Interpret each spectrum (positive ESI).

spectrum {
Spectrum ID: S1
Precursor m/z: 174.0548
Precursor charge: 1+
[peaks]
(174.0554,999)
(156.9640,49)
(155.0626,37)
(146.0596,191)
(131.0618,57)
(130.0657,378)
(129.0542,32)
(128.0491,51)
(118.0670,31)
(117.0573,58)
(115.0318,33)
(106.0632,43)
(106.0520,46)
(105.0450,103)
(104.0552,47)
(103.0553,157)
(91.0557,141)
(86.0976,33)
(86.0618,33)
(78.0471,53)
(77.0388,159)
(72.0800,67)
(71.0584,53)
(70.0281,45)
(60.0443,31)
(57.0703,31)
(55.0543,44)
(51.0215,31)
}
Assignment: C10H8NO2+; most likely C10H7NO2 as [M+H]+. No structure assigned. Likely class: Quinolines and derivatives. Retention 2.6 min.
Chance of each structure for C10H7NO2 [M+H]+: Quinoline-3-carboxylic acid, O=C(O)c1cnc2ccccc2c1 (0.30) | 4-quinolinecarboxylic acid, O=C(O)c1ccnc2ccccc12 (0.26) | 7-methylideneisoindole-1-carboxylic acid, C=c1cccc2c1=C(C(=O)O)N=C2 (0.08) | quinoline-5-carboxylic acid, O=C(O)c1cccc2ncccc12 (0.06) | other (0.30)
Annotated peaks: 70.0281: C3H4NO+ | 77.0388: C6H5+ | 78.0471: C6H6+• | 103.0553: C8H7+ | 117.0573: C8H7N+• | 128.0491: C9H6N+ | 130.0657: C9H8N+ | 146.0596: C9H8NO+ | 174.0554: precursor

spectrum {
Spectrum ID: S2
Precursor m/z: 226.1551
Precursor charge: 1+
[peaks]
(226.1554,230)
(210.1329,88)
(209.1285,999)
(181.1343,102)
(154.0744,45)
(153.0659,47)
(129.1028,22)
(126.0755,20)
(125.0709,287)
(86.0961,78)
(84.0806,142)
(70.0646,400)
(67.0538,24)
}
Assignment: C11H20N3O2+; most likely C11H19N3O2 as [M+H]+. No structure assigned. Likely class: Carboxylic acids and derivatives. Retention 2.6 min.
Chance of each structure for C11H19N3O2 [M+H]+: NCCCCC1NC(=O)C2CCCN2C1=O (0.30) | other (0.70)
Annotated peaks: 70.0646: C4H8N+ | 84.0806: C5H10N+ | 86.0961: C5H12N+ | 125.0709: C6H9N2O+ | 153.0659: C7H9N2O2+ | 181.1343: C10H17N2O+ | 209.1285: C11H17N2O2+ | 226.1554: precursor

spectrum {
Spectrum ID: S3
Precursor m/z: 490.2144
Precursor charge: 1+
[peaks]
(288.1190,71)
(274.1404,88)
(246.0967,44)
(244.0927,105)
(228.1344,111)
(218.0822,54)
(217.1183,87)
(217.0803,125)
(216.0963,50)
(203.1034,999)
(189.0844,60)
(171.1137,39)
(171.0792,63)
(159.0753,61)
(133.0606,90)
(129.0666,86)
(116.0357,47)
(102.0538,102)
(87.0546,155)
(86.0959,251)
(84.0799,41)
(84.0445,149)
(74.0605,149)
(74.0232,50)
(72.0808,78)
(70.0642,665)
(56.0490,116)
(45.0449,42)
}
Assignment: C19H32N5O10+; most likely C19H31N5O10 as [M+H]+. No structure assigned. Likely class: Polypeptides. Retention 2.7 min.
Annotated peaks: 56.0490: C3H6N+ | 72.0808: C4H10N+ | 74.0232: C2H4NO2+ | 74.0605: C3H8NO+ | 84.0445: C4H6NO+ | 86.0959: C5H12N+ | 87.0546: C3H7N2O+ | 129.0666: C5H9N2O2+ | 133.0606: C4H9N2O3+ | 203.1034: C8H15N2O4+ | 217.0803: C6H11N5O4+• | 217.1183: C9H17N2O4+ | 228.1344: C10H18N3O3+ | 244.0927: C9H14N3O5+ | 246.0967: C10H16NO6+ | 274.1404: C11H20N3O5+ | 288.1190: C11H18N3O6+

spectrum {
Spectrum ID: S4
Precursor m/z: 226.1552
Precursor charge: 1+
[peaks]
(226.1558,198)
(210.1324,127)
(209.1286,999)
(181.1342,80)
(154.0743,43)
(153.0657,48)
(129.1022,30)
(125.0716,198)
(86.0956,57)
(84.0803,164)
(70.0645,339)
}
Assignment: C11H20N3O2+; most likely C11H19N3O2 as [M+H]+. No structure assigned. Likely class: Carboxylic acids and derivatives. Retention 2.7 min.
Chance of each structure for C11H19N3O2 [M+H]+: NCCCCC1NC(=O)C2CCCN2C1=O (0.30) | other (0.70)
Annotated peaks: 70.0645: C4H8N+ | 84.0803: C5H10N+ | 86.0956: C5H12N+ | 125.0716: C6H9N2O+ | 153.0657: C7H9N2O2+ | 181.1342: C10H17N2O+ | 209.1286: C11H17N2O2+ | 226.1558: precursor

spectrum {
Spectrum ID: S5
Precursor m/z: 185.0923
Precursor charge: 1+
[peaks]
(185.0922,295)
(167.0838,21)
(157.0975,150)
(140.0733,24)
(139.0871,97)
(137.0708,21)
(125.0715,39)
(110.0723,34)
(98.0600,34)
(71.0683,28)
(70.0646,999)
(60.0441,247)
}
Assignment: Ion formula C8H13N2O3+; adduct and structure open. Retention 2.6 min.
Chance of each structure for C8H12N2O3 [M+H]+: O=C1NC(CO)C(=O)N2CCCC12 (0.47) | other (0.53)
Annotated peaks: 60.0441: C2H6NO+ | 70.0646: C4H8N+ | 139.0871: C7H11N2O+ | 157.0975: C7H13N2O2+ | 185.0922: precursor

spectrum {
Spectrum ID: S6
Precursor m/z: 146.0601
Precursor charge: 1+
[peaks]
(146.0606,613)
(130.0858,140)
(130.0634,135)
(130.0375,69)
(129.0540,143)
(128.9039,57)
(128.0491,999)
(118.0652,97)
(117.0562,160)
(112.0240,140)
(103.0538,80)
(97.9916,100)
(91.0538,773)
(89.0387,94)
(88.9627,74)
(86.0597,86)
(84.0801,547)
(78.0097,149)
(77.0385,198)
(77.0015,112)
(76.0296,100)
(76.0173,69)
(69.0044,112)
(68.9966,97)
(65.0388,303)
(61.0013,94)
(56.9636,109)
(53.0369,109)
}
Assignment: Ion formula C9H8NO+; adduct and structure open. May be an in-source fragment. Retention 2.5 min.
Annotated peaks: 65.0388: C5H5+ | 77.0385: C6H5+ | 89.0387: C7H5+ | 91.0538: C7H7+ | 103.0538: C8H7+ | 118.0652: C8H8N+ | 128.0491: C9H6N+ | 146.0606: precursor

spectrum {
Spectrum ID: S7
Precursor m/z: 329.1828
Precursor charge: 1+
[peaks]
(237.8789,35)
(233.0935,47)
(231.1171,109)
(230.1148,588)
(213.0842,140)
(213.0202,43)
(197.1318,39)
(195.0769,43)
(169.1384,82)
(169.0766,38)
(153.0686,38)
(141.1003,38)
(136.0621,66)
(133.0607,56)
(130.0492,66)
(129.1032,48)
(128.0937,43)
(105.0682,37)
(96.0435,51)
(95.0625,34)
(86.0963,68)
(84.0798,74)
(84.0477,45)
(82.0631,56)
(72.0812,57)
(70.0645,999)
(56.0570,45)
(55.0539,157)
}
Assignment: C14H25N4O5+; most likely C14H24N4O5 as [M+H]+. No structure assigned. Retention 2.6 min.
Chance of each structure for C14H24N4O5 [M+H]+: Val-Pro-Asn, CC(C)C(N)C(=O)N1CCCC1C(=O)NC(CC(N)=O)C(=O)O (0.59) | other (0.41)
Annotated peaks: 55.0539: C4H7+ | 70.0645: C4H8N+ | 72.0812: C4H10N+ | 86.0963: C5H12N+ | 129.1032: C6H13N2O+ | 130.0492: C5H8NO3+ | 133.0607: C4H9N2O3+ | 195.0769: C9H11N2O3+ | 230.1148: C9H16N3O4+ | 233.0935: C12H13N2O3+

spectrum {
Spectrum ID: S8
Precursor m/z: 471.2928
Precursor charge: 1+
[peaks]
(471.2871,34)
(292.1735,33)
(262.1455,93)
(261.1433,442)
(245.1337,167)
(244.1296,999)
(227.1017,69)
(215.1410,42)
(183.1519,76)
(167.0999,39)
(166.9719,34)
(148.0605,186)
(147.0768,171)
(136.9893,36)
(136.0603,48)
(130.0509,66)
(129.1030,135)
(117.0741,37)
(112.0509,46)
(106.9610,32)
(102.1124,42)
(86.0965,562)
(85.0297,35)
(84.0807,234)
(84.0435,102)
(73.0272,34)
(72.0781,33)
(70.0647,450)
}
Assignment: C21H39N6O6+; most likely C21H38N6O6 as [M+H]+. No structure assigned. Likely class: Carboxylic acids and derivatives. Retention 2.6 min.
Chance of each structure for C21H38N6O6 [M+H]+: CC(C)C(NC(=O)C(N)CCCCN)C(=O)N1CCCC1C(=O)NC(CCC(N)=O)C(=O)O (in silico) (0.20) | other (0.80)
Annotated peaks: 70.0647: C4H8N+ | 84.0807: C5H10N+ | 86.0965: C5H12N+ | 112.0509: C4H6N3O+ | 129.1030: C6H13N2O+ | 130.0509: C5H8NO3+ | 136.0603: C4H10NO4+ | 147.0768: C5H11N2O3+ | 148.0605: C5H10NO4+ | 244.1296: C10H18N3O4+

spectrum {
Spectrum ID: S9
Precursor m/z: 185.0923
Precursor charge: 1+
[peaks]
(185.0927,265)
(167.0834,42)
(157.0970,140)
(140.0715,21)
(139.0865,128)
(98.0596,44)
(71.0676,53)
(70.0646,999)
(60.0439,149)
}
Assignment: Ion formula C8H13N2O3+; adduct and structure open. Likely class: Carboxylic acids and derivatives. Retention 2.6 min.
Chance of each structure for C8H12N2O3 [M+H]+: O=C1NC(CO)C(=O)N2CCCC12 (0.47) | other (0.53)
Annotated peaks: 60.0439: C2H6NO+ | 70.0646: C4H8N+ | 98.0596: C5H8NO+ | 139.0865: C7H11N2O+ | 157.0970: C7H13N2O2+ | 185.0927: precursor

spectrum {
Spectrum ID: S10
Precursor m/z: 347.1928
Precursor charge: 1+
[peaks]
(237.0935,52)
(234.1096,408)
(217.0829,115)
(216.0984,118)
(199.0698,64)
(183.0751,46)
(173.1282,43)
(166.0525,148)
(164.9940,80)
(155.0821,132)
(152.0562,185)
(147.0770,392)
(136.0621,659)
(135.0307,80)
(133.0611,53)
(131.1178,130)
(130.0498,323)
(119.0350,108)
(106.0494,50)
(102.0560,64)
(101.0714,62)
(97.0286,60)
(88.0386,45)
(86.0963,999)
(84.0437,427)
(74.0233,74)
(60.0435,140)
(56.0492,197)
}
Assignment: C14H27N4O6+; most likely C14H26N4O6 as [M+H]+. No structure assigned. Likely class: Polypeptides. Retention 2.7 min.
Annotated peaks: 56.0492: C3H6N+ | 74.0233: C2H4NO2+ | 84.0437: C4H6NO+ | 86.0963: C5H12N+ | 88.0386: C3H6NO2+ | 97.0286: C5H5O2+ | 101.0714: C4H9N2O+ | 102.0560: C4H8NO2+ | 106.0494: C3H8NO3+ | 130.0498: C5H8NO3+ | 131.1178: C6H15N2O+ | 133.0611: C4H9N2O3+ | 135.0307: C5H3N4O+ | 147.0770: C5H11N2O3+ | 152.0562: C4H10NO5+ | 155.0821: C7H11N2O2+ | 166.0525: C11H6N2+• | 173.1282: C8H17N2O2+ | 216.0984: C8H14N3O4+ | 217.0829: C8H13N2O5+ | 234.1096: C8H16N3O5+

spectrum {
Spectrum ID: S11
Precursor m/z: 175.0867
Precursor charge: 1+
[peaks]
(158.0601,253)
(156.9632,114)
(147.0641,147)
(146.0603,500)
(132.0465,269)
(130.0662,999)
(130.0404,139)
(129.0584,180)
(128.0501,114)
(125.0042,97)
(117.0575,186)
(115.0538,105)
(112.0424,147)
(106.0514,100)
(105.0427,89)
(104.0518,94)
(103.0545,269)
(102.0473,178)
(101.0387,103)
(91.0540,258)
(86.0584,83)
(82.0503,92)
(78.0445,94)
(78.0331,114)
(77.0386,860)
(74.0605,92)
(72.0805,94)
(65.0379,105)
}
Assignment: Ion formula C10H11N2O+; adduct and structure open. Retention 2.5 min.
Annotated peaks: 65.0379: C5H5+ | 77.0386: C6H5+ | 78.0331: C5H4N+ | 91.0540: C7H7+ | 101.0387: C8H5+ | 102.0473: C8H6+• | 103.0545: C8H7+ | 115.0538: C9H7+ | 117.0575: C8H7N+• | 128.0501: C9H6N+ | 129.0584: C9H7N+• | 130.0662: C9H8N+ | 146.0603: C9H8NO+ | 158.0601: C10H8NO+

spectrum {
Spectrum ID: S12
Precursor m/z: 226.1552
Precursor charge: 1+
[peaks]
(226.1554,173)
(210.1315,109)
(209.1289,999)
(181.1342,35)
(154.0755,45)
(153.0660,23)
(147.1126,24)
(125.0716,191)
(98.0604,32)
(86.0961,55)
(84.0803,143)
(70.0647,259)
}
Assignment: C11H20N3O2+; most likely C11H19N3O2 as [M+H]+. No structure assigned. Likely class: Carboxylic acids and derivatives. Retention 2.7 min.
Chance of each structure for C11H19N3O2 [M+H]+: NCCCCC1NC(=O)C2CCCN2C1=O (0.30) | other (0.70)
Annotated peaks: 70.0647: C4H8N+ | 84.0803: C5H10N+ | 86.0961: C5H12N+ | 125.0716: C6H9N2O+ | 209.1289: C11H17N2O2+ | 226.1554: precursor

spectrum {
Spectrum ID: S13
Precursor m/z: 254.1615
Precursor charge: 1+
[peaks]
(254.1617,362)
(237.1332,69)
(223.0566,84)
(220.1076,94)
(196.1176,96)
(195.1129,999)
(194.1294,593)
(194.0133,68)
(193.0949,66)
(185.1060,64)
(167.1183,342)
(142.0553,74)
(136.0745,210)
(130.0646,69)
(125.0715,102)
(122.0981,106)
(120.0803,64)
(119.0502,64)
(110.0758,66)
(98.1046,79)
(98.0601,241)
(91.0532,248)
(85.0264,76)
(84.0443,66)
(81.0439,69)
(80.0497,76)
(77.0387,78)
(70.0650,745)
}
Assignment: C11H20N5O2+; most likely C11H19N5O2 as [M+H]+. No structure assigned. Likely class: Carboxylic acids and derivatives. Retention 2.6 min.
Chance of each structure for C11H19N5O2 [M+H]+: Verpacamide A, NC(N)=NCCCC1NC(=O)C2CCCN2C1=O (0.62) | other (0.38)
Annotated peaks: 70.0650: C4H8N+ | 77.0387: C6H5+ | 80.0497: C5H6N+ | 81.0439: C4H5N2+ | 84.0443: C4H6NO+ | 98.0601: C5H8NO+ | 119.0502: C8H7O+ | 120.0803: C8H10N+ | 125.0715: C6H9N2O+ | 130.0646: C9H8N+ | 136.0745: C6H8N4+• | 167.1183: C9H15N2O+ | 194.1294: C10H16N3O+ | 195.1129: C10H15N2O2+ | 254.1617: precursor

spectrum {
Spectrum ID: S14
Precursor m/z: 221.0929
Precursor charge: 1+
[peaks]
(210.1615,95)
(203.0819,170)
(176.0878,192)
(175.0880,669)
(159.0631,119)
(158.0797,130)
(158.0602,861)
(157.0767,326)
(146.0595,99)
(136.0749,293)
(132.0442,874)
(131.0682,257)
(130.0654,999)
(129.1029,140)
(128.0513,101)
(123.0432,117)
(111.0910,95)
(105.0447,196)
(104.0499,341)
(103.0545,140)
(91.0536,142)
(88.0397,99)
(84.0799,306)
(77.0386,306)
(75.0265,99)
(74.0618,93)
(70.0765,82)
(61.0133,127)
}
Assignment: C11H13N2O3+; most likely C11H12N2O3 as [M+H]+. No structure assigned. Likely class: Indoles and derivatives. Retention 2.7 min.
Chance of each structure for C11H12N2O3 [M+H]+: Oxindolylalanine, NC(CC1C(=O)Nc2ccccc21)C(=O)O (0.25) | 2-amino-3-(3-hydroxyindol-3-yl)propanoic acid, NC(CC1(O)C=Nc2ccccc21)C(=O)O (0.05) | 2-(3-amino-2-oxo-3,4-dihydro-1H-quinolin-4-yl)acetic acid, NC1C(=O)Nc2ccccc2C1CC(=O)O (0.04) | NC1CC2(O)C(O)c3ccccc3N2C1=O (in silico) (0.03) | other (0.63)
Annotated peaks: 77.0386: C6H5+ | 84.0799: C5H10N+ | 88.0397: C3H6NO2+ | 91.0536: C7H7+ | 103.0545: C8H7+ | 104.0499: C7H6N+ | 105.0447: C6H5N2+ | 130.0654: C9H8N+ | 132.0442: C8H6NO+ | 136.0749: C8H10NO+ | 146.0595: C9H8NO+ | 157.0767: C10H9N2+ | 158.0602: C10H8NO+ | 203.0819: C11H11N2O2+

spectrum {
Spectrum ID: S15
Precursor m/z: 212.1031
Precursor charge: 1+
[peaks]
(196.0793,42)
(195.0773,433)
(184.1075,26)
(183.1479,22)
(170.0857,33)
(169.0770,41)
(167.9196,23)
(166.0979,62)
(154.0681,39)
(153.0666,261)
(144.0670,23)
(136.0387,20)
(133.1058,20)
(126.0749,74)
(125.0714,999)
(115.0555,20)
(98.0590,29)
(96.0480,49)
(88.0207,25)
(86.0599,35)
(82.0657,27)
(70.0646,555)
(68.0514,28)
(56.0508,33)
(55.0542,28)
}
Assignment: C9H14N3O3+; most likely C9H13N3O3 as [M+H]+. No structure assigned. Likely class: Carboxylic acids and derivatives. Retention 2.5 min.
Chance of each structure for C9H13N3O3 [M+H]+: NC(=O)CC1NC(=O)C2CCCN2C1=O (in silico) (0.12) | other (0.88)
Annotated peaks: 70.0646: C4H8N+ | 125.0714: C6H9N2O+ | 153.0666: C7H9N2O2+ | 166.0979: C8H12N3O+ | 195.0773: C9H11N2O3+

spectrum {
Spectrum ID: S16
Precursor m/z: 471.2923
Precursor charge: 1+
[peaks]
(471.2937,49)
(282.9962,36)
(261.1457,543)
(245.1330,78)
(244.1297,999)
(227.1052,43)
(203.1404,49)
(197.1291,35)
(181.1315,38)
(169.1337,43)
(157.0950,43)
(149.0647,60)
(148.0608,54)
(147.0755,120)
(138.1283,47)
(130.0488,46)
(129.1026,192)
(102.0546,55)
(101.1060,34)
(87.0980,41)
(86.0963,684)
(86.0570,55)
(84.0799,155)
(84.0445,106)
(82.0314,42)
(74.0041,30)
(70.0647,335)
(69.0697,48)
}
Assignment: C21H39N6O6+; most likely C21H38N6O6 as [M+H]+. No structure assigned. Retention 2.6 min.
Chance of each structure for C21H38N6O6 [M+H]+: CC(C)C(NC(=O)C(N)CCCCN)C(=O)N1CCCC1C(=O)NC(CCC(N)=O)C(=O)O (in silico) (0.20) | other (0.80)
Annotated peaks: 69.0697: C5H9+ | 70.0647: C4H8N+ | 84.0445: C4H6NO+ | 84.0799: C5H10N+ | 86.0963: C5H12N+ | 102.0546: C4H8NO2+ | 129.1026: C6H13N2O+ | 138.1283: C9H16N+ | 148.0608: C5H10NO4+ | 169.1337: C9H17N2O+ | 227.1052: C11H11N6+ | 244.1297: C10H18N3O4+ | 261.1457: C11H21N2O5+ | 471.2937: precursor

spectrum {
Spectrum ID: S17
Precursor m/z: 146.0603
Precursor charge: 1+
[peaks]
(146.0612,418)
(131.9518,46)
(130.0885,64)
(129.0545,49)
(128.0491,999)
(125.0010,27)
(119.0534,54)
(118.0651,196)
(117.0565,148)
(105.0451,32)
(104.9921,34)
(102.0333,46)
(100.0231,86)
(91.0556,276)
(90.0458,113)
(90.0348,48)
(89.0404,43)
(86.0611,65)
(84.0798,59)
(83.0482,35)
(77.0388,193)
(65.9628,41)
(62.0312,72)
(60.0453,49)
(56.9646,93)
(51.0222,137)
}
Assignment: Ion formula C9H8NO+; adduct and structure open. May be an in-source fragment. Retention 2.5 min.
Annotated peaks: 51.0222: C4H3+ | 77.0388: C6H5+ | 90.0348: C6H4N+ | 90.0458: C7H6+• | 102.0333: C7H4N+ | 117.0565: C8H7N+• | 118.0651: C8H8N+ | 128.0491: C9H6N+ | 146.0612: precursor

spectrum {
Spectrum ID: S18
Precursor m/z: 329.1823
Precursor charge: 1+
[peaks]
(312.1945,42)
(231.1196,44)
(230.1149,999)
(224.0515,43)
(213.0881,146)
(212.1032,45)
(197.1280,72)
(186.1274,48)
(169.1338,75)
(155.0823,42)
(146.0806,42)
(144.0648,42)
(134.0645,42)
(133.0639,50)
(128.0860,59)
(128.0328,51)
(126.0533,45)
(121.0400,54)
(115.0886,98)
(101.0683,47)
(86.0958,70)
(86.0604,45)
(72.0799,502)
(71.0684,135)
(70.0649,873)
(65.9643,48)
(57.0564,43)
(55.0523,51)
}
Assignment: C14H25N4O5+; most likely C14H24N4O5 as [M+H]+. No structure assigned. Retention 2.6 min.
Chance of each structure for C14H24N4O5 [M+H]+: Val-Pro-Asn, CC(C)C(N)C(=O)N1CCCC1C(=O)NC(CC(N)=O)C(=O)O (0.59) | other (0.41)
Annotated peaks: 70.0649: C4H8N+ | 86.0604: C4H8NO+ | 86.0958: C5H12N+ | 121.0400: C6H5N2O+ | 146.0806: C6H12NO3+ | 155.0823: C7H11N2O2+ | 169.1338: C9H17N2O+ | 186.1274: C13H16N+ | 197.1280: C10H17N2O2+ | 212.1032: C9H14N3O3+ | 213.0881: C9H13N2O4+

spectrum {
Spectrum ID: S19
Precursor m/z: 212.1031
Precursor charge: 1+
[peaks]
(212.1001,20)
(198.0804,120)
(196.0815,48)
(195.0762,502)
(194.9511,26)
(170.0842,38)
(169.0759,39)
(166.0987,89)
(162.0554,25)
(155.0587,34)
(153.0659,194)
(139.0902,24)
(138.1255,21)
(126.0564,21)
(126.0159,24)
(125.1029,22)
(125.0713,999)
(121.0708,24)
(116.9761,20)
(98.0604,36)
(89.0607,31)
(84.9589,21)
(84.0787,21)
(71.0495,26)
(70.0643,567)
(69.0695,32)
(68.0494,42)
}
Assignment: C9H14N3O3+; most likely C9H13N3O3 as [M+H]+. No structure assigned. Retention 2.5 min.
Chance of each structure for C9H13N3O3 [M+H]+: NC(=O)CC1NC(=O)C2CCCN2C1=O (in silico) (0.12) | other (0.88)
Annotated peaks: 68.0494: C4H6N+ | 70.0643: C4H8N+ | 125.0713: C6H9N2O+ | 153.0659: C7H9N2O2+ | 166.0987: C8H12N3O+ | 195.0762: C9H11N2O3+

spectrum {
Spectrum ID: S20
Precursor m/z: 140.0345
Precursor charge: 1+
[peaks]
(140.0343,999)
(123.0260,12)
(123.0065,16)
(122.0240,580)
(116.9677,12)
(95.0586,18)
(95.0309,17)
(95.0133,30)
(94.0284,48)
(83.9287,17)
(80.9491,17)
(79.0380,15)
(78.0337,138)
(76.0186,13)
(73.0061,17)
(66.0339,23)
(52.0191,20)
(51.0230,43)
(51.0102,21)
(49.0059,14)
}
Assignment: 6-hydroxynicotinate, C6H5NO3, [M+H]+, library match (level 2). SMILES O=C(O)c1ccc(O)nc1. Compound class: Pyridines and derivatives. Retention 2.7 min.
Annotated peaks: 51.0230: C4H3+ | 66.0339: C4H4N+ | 78.0337: C5H4N+ | 94.0284: C5H4NO+ | 95.0133: C5H3O2+ | 122.0240: C6H4NO2+ | 140.0343: precursor

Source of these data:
Source: Pseudomonas aeruginosa
Acquired on: timsTOF Pro
Sample metadata: time: grown to OD600 about 2; medium: LB medium; extract: methanol; strain: isolate Psae1837; method: reversed-phase C18 LC-MS, ESI positive, timsTOF Pro; material: bacterial cell pellet
Project: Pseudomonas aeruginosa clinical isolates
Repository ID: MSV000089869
